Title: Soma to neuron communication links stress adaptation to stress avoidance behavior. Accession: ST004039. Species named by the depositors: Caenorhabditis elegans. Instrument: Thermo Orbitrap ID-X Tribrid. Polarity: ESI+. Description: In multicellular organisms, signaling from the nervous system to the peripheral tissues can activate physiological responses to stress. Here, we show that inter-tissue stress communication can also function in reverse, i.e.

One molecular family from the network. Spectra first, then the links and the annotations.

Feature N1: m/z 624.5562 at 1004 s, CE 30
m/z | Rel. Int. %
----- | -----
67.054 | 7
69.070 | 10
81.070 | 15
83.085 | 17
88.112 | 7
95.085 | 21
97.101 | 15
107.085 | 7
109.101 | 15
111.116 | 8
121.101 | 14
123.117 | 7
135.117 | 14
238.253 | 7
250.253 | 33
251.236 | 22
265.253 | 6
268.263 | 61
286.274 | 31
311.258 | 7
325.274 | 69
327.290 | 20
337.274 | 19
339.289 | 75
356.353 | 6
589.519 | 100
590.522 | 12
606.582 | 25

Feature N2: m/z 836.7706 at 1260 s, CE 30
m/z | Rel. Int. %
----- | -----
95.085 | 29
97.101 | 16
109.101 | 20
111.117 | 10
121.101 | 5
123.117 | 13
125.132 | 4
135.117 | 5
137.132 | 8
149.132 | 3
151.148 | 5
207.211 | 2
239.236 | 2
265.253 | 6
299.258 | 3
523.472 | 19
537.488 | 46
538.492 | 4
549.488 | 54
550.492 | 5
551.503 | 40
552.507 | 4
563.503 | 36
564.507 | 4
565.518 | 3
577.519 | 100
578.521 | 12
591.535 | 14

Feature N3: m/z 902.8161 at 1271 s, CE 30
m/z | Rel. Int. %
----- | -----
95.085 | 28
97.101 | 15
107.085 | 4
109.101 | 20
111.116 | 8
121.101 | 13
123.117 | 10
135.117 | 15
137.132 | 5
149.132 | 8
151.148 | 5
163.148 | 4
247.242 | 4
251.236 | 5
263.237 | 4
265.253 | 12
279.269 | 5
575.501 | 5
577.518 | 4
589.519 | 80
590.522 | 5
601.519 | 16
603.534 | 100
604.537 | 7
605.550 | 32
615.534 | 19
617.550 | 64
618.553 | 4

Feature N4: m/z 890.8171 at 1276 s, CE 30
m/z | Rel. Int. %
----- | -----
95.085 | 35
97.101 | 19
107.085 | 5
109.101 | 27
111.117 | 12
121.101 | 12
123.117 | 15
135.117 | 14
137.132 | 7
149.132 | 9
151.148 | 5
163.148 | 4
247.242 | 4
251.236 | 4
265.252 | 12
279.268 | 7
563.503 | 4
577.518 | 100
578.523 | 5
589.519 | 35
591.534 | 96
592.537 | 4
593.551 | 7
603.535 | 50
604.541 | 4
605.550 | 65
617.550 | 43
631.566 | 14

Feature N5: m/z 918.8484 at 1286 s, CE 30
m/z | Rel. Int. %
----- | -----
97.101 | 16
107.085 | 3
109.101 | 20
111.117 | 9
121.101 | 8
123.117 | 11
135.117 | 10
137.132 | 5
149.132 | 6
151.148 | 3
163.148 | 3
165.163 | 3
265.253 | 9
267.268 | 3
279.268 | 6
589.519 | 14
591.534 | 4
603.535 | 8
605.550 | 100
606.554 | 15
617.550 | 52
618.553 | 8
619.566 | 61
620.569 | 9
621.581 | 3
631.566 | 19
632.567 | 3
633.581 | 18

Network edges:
N3 vs N4: delta m/z 11.999, +C
N3 vs N1: delta m/z 278.260, +C19H34O
N5 vs N4: delta m/z 28.031, +C2H4
N4 vs N2: delta m/z 54.047, +C4H6

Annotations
N3: Peaks explained: 617.550 C40H73O4+, 605.550 C39H73O4+, 603.534 C39H71O4+, 589.519 C38H69O4+. triacylglycerol; TG 54:3; C57H104O6; [M+NH4]+.
N4: triacylglycerol; TG 53:2; C56H104O6; [M+NH4]+.
N1: Ion formula C38H74NO5+; adduct and structure open.
N5: Assigned ions: 619.566 C40H75O4+, 617.550 C40H73O4+, 605.550 C39H73O4+, 109.101 C8H13+. Level 3: TG 55:2 | C58H108O6 | [M+NH4]+.
N2: [M+NH4]+ of TG 49:1, C52H98O6 (rule-based lipid annotation). Only the total of carbons and double bonds is known.
